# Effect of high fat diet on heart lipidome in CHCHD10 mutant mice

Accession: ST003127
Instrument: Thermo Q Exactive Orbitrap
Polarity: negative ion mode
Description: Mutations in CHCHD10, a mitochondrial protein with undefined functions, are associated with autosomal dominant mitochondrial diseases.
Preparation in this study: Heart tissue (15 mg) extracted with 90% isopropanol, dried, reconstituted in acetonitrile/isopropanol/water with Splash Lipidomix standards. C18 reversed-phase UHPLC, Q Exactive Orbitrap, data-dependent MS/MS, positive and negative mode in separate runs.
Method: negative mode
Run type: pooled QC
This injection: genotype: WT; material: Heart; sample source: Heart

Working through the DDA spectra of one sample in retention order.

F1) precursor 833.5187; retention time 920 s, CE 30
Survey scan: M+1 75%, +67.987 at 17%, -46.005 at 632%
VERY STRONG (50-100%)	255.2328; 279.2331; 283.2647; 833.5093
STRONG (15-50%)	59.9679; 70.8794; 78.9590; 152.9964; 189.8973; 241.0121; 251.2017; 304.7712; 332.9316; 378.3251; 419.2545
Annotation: Peaks explained: 283.2647 C18H35O2-, 279.2331 C18H31O2-, 255.2328 C16H31O2-, 241.0121 C6H10O8P-. PI 34:2, C43H79O13P, [M-H]-; phosphatidylinositol by its class-specific fragments.

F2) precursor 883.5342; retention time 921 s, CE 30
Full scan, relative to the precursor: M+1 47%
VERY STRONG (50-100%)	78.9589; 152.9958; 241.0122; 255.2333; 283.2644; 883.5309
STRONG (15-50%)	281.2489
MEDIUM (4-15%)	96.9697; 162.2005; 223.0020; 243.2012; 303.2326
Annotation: [M-H]- of PI 18:1_20:4, C47H81O13P (rule-based lipid annotation).

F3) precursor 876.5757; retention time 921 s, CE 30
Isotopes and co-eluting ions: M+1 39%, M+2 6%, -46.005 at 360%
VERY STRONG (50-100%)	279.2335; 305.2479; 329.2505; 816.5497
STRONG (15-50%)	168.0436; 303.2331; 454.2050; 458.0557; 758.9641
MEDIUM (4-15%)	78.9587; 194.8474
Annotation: [M+HCOO]- of PC 20:3_20:4, C48H82NO8P (rule-based lipid annotation).

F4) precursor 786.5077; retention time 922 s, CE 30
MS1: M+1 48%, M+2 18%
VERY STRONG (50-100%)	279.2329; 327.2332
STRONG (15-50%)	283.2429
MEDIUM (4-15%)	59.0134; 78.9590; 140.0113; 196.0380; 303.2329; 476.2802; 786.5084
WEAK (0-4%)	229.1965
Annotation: Head-group and chain ions give phosphatidylethanolamine: PE 18:2_22:6, C45H74NO8P, [M-H]-. Chain lengths come from the fragments; sn-positions and double-bond positions are open.

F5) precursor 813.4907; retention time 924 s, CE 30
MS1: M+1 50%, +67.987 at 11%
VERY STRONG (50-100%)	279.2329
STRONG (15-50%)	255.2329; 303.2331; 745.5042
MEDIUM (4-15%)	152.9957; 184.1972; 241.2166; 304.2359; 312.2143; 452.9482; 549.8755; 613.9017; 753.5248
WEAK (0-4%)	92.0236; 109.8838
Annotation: Ion formula probably C41H75NaO12P-.

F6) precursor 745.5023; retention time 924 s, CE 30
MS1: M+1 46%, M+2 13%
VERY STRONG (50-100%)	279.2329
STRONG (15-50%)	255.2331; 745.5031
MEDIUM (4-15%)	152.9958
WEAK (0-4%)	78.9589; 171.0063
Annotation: Fragments are those of a phosphatidylglycerol (or its isomer BMP). Mass fits PG 16:0_18:2, C40H75O10P, as [M-H]-. Co-elutes with F5, which gives this ion as a fragment: possibly formed in the source.

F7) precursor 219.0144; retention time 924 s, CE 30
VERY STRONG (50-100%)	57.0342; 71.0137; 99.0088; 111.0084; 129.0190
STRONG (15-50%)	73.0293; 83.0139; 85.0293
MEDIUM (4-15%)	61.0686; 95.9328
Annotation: Peaks explained: 129.0190 C5H5O4-, 111.0084 C5H3O3-, 99.0088 C4H3O3-, 83.0139 C4H3O2-, 71.0137 C3H3O2-, 57.0342 C3H5O-. Composition C7H7O8-; not identified further.

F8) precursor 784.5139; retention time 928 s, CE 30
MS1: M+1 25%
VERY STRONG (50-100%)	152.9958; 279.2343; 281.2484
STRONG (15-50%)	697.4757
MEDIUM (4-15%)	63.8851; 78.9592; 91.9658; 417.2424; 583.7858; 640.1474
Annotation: Fragments: 281.2484 C18H33O2-, 152.9958 C3H6O5P-. C42H75NO10P-; most likely C42H76NO10P as [M-H]-. No structure assigned. Class: Glycerophospholipids.

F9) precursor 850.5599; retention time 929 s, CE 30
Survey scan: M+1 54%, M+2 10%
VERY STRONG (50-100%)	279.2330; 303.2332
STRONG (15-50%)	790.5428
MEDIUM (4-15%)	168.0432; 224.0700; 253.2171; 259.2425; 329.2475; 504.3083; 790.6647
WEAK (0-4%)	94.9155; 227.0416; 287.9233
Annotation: PC 18:2_20:4, C46H80NO8P, [M+HCOO]-; phosphatidylcholine by its class-specific fragments.

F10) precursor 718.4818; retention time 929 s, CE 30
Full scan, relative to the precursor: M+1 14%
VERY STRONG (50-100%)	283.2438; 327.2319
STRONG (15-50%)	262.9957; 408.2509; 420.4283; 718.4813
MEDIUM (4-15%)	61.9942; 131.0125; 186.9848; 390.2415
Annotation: Assigned ions: 408.2509 C19H39NO6P-, 390.2415 C19H37NO5P-, 327.2319 C22H31O2-, 283.2438 C21H31-. Lipid PE O-36:7 (C41H70NO7P, [M-H]-); chains and positions are not fixed.

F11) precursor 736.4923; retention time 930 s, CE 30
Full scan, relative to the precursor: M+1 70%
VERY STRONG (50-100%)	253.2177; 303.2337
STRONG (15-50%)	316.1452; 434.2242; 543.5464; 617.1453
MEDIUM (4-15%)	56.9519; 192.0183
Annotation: Assigned ions: 303.2337 C20H31O2-, 253.2177 C16H29O2-. Lipid PE 36:5 (C41H72NO8P, [M-H]-); chains and positions are not fixed.

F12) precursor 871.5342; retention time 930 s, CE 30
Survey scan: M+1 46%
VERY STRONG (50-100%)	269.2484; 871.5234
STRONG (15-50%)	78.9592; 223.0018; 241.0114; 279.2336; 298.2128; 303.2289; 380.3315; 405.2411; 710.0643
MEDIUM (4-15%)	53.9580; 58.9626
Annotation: Lipid PI 37:4 (C46H81O13P, [M-H]-); chains and positions are not fixed.
